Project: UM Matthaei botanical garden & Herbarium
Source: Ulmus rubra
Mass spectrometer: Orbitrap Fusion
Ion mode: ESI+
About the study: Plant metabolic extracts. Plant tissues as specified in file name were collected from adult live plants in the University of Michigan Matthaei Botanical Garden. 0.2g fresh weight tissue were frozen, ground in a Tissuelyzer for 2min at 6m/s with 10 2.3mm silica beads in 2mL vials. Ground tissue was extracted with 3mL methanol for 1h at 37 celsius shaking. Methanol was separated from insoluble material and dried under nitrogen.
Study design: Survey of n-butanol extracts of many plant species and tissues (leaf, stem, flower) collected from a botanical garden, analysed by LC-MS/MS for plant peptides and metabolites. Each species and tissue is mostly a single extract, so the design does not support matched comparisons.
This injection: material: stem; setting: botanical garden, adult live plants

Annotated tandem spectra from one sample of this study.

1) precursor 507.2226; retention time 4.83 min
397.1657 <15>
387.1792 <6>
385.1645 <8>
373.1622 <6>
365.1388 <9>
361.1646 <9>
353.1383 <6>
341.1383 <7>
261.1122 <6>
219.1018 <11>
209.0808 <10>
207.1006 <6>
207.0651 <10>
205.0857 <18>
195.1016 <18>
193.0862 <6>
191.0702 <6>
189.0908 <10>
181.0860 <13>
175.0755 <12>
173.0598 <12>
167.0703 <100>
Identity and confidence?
Ion C26H35O10+, likely [M+H]+ of C26H34O10; structure open.

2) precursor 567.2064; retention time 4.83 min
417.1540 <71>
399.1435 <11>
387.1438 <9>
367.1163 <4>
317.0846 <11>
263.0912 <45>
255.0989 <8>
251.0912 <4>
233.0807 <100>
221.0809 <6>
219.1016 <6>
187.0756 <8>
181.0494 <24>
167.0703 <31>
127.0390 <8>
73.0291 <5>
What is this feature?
Ion C27H35O13+, likely [M+H]+ of C27H34O13; structure open. Likely class: Lignan glycosides.

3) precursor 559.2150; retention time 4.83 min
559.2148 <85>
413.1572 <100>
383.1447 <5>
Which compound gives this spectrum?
The ion is C27H36NaO11+.

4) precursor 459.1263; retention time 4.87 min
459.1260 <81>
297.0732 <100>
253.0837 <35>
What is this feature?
The ion is C21H24NaO10+.
Candidates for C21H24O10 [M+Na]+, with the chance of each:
- COc1cc(O)cc(OC)c1C(=O)c1cccc(OC2OC(CO)C(O)C(O)C2O)c1 8%
- COc1cc(OC2OC(CO)C(O)C(O)C2O)c2c(O)c3c(cc2c1)CC(C)OC3=O 4%
- not listed 88%

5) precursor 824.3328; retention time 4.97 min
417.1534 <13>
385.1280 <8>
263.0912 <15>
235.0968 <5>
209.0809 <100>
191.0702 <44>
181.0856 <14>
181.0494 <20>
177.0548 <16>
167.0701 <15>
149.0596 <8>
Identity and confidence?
Ion C39H54NO18+, likely [M+NH4]+ of C39H50O18; structure open. Likely class: Lignan glycosides.
Candidates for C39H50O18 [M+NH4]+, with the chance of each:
- COc1cc(C2OCC3C(c4cc(OC)c(OC(CO)C(O)c5cc(OC)c(OC6OC(CO)C(O)C(O)C6O)c(OC)c5)c(OC)c4)OCC23)cc(OC)c1O 9%
- COc1cc(C(O)C(CO)Oc2c(OC)cc(C3OCC4C(c5cc(OC)c(OC6OC(CO)C(O)C(O)C6O)c(OC)c5)OCC34)cc2OC)cc(OC)c1O 7%
- not listed 84%

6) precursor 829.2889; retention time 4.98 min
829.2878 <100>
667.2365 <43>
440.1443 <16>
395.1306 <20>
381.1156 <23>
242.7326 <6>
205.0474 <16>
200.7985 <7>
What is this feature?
Ion C39H50NaO18+, likely [M+Na]+ of C39H50O18; structure open. Likely class: Lignan glycosides.
Candidates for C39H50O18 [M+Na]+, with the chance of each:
- COc1cc(C2OCC3C(c4cc(OC)c(OC(CO)C(O)c5cc(OC)c(OC6OC(CO)C(O)C(O)C6O)c(OC)c5)c(OC)c4)OCC23)cc(OC)c1O 29%
- COc1cc(C(O)C(CO)Oc2c(OC)cc(C3OCC4C(c5cc(OC)c(OC6OC(CO)C(O)C(O)C6O)c(OC)c5)OCC34)cc2OC)cc(OC)c1O 7%
- COc1cc(C2OCC3C(c4cc(OC)c(OC(CO)C(O)c5ccc(OC)c(OC6OC(CO)C(O)C(O)C6O)c5OC)c(OC)c4)OCC23)cc(OC)c1O (in silico) 3%
- not listed 61%

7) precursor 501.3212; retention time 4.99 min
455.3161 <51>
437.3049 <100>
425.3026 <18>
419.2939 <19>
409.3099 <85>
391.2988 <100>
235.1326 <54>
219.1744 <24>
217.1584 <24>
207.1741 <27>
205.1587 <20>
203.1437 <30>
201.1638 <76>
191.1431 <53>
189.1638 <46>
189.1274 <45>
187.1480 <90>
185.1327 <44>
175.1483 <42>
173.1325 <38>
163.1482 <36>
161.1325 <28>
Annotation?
The ion is C30H45O6+.

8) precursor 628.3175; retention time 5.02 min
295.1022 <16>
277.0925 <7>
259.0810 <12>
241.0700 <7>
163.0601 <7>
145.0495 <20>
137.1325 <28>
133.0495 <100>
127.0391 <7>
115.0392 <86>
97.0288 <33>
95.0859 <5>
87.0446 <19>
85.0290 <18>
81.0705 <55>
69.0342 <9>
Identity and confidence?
Ion C27H50NO15+, likely [M+NH4]+ of C27H46O15; structure open.

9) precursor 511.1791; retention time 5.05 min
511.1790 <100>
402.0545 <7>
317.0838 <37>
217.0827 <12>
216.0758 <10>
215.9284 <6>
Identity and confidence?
Ion C22H32NaO12+, likely [M+Na]+ of C22H32O12; structure open. Likely class: Organooxygen compounds.
Candidates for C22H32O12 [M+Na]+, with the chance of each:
- CC=Cc1cc(OC)c(OC2OC(COC3OCC(O)C(O)C3O)C(O)C(O)C2O)c(OC)c1 10%
- not listed 90%

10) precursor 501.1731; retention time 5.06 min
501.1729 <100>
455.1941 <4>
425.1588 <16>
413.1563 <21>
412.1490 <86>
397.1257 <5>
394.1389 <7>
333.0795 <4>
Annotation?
Ion C24H30NaO10+, likely [M+Na]+ of C24H30O10; structure open.
Candidates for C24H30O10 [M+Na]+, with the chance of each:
- COc1cc(C2Oc3c(OC)cc(CCCO)cc3C2CO)cc(OC)c1OC(CO)C(=O)O (in silico) 17%
- not listed 83%

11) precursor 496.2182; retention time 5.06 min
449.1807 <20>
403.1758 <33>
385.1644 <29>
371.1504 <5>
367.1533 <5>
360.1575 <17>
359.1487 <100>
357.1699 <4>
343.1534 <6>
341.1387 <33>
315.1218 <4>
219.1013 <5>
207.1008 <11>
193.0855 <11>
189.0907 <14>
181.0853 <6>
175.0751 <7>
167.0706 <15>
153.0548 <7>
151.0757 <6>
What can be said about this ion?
Ion C24H34NO10+, likely [M+NH4]+ of C24H30O10; structure open.

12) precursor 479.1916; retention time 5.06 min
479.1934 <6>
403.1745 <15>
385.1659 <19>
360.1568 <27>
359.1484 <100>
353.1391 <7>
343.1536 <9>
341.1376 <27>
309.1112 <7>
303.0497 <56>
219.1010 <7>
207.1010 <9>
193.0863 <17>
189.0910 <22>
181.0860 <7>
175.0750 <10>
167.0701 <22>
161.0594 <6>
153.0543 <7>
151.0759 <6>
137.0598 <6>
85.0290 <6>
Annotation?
The ion is C24H31O10+.

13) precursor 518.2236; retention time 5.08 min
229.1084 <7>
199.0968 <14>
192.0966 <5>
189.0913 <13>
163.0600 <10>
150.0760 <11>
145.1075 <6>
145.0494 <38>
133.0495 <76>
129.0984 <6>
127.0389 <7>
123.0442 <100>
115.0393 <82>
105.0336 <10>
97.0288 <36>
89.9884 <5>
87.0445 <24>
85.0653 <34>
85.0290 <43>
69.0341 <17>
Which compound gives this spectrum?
Ion C23H36NO12+, likely [M+NH4]+ of C23H32O12; structure open. Likely class: Fatty Acyls.

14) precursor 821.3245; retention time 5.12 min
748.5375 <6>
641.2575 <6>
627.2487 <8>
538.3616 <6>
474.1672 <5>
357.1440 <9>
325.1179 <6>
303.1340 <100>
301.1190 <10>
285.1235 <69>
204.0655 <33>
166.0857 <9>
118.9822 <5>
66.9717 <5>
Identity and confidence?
Ion C41H49N4O14+, likely [M+H]+ of C41H48N4O14; structure open.
Candidates, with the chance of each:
- COC(=O)C1C(=O)c2c([nH]c(Cc3[nH]c(C=O)c(C)c3CCOC3OC(CO)C(O)C(O)C3O)c2C)C1c1[nH]c(C=C2NC(=O)C(C3CO3)=C2C)c(C)c1CCC(=O)O as [M+H]+ (in silico) 10%
- Ep-PxB-2, COC(=O)C1C(=O)c2c([nH]c(Cc3[nH]c(C=O)c(C)c3CCOC3OC(CO)C(O)C(O)C3O)c2C)C1c1[nH]c(C=C2NC(=O)C(C(O)CO)=C2C)c(C)c1CCC(=O)O as [M+H-H2O]+ 4%
- COC(=O)C1C(=O)c2c([nH]c(Cc3[nH]c(C=O)c(C)c3CCOC3OC(CO)C=C(O)C3O)c2C)C1c1[nH]c(C=C2NC(=O)C(C(O)CO)=C2C)c(C)c1CCC(=O)O as [M+H]+ (in silico) 3%
- not listed 83%

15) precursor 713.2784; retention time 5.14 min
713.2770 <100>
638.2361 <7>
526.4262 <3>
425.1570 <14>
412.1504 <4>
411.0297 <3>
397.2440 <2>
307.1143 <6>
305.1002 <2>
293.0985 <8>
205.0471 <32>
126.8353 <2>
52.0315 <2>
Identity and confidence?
Ion C35H46NaO14+, likely [M+Na]+ of C35H46O14; structure open.

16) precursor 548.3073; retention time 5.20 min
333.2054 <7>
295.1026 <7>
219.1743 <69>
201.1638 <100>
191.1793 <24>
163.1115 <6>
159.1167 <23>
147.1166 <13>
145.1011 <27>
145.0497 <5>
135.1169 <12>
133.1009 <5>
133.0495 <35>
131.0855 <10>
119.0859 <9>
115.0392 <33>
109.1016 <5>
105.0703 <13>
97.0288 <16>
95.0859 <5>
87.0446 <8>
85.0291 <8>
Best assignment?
Ion C26H46NO11+, likely [M+NH4]+ of C26H42O11; structure open. Likely class: Prenol lipids.

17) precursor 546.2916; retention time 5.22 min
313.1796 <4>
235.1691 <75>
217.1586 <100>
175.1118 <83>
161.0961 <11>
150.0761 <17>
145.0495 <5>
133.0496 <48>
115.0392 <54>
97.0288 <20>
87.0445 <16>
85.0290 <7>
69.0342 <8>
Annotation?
Ion C26H44NO11+, likely [M+NH4]+ of C26H40O11; structure open. Likely class: Prenol lipids.

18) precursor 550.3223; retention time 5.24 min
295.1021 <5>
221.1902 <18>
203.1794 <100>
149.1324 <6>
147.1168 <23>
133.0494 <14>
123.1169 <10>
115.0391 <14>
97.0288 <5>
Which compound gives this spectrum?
Level 3: related to the [M+NH4]+ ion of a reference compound, CC(O)C=CC1C(C)CC(OC2OC(COC3OCC(O)(CO)C3O)C(O)C(O)C2O)CC1(C)C, with +C2H2 (+26.0157 Da). Ion C26H48NO11+, neutral C26H44O11. The formula is firmer than the structure.

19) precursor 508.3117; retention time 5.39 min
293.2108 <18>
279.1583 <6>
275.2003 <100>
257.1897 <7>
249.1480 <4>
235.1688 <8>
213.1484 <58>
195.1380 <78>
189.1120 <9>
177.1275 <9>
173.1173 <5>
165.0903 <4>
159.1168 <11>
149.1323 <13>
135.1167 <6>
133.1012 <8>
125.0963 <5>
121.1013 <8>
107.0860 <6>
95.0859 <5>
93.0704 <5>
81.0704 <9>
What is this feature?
Ion C24H46NO10+, likely [M+NH4]+ of C24H42O10; structure open.

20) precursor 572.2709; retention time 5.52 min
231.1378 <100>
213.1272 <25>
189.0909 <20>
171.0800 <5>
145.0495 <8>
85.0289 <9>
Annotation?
Ion C27H42NO12+, likely [M+NH4]+ of C27H38O12; structure open. Likely class: Prenol lipids.
Candidates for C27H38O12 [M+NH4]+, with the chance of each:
- Cc1cc2c(C(C)C)ccc(C)c2c(OC2OC(CO)C(O)C(O)C2O)c1OC1OC(CO)C(O)C(O)C1O 10%
- Cc1cc2c(C(C)C)cc(OC3OC(CO)C(O)C(O)C3O)c(C)c2cc1OC1OC(CO)C(O)C(O)C1O 5%
- not listed 85%

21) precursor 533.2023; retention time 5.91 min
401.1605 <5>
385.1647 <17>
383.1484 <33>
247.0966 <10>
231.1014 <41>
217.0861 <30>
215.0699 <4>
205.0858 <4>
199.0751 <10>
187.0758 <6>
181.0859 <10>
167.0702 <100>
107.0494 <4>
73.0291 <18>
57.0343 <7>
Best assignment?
The ion is C27H33O11+.

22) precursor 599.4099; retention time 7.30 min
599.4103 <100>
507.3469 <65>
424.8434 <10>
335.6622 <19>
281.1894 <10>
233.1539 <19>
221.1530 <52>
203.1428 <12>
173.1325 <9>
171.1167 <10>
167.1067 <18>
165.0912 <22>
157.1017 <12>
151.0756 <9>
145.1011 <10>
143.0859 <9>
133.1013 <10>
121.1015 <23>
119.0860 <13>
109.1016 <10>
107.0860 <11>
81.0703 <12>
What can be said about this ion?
The ion is C40H55O4+. Likely class: Prenol lipids.

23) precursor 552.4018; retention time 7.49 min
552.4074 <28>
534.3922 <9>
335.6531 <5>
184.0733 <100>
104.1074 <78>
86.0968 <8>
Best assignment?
Lipid: LPC 20:0 (C28H58NO7P, [M+H]+). The spectrum gives chain length, not branching or attachment site.

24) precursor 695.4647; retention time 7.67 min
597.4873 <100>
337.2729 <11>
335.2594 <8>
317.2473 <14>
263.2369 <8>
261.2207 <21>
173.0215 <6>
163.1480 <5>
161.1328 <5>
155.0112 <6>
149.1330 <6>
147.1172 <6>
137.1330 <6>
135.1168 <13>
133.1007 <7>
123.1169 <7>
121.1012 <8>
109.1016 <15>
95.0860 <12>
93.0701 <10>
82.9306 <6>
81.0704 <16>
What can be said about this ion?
Ion C39H68O8P+, likely [M+H]+ of C39H67O8P; structure open. Likely class: Glycerophospholipids.

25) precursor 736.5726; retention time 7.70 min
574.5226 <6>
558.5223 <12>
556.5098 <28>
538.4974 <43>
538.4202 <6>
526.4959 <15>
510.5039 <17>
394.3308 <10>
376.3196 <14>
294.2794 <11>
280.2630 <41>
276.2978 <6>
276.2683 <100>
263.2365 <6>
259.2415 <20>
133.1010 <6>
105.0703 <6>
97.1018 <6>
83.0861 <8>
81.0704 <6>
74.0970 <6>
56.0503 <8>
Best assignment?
Ion C43H78NO8+, likely [M+H]+ of C43H77NO8; structure open.
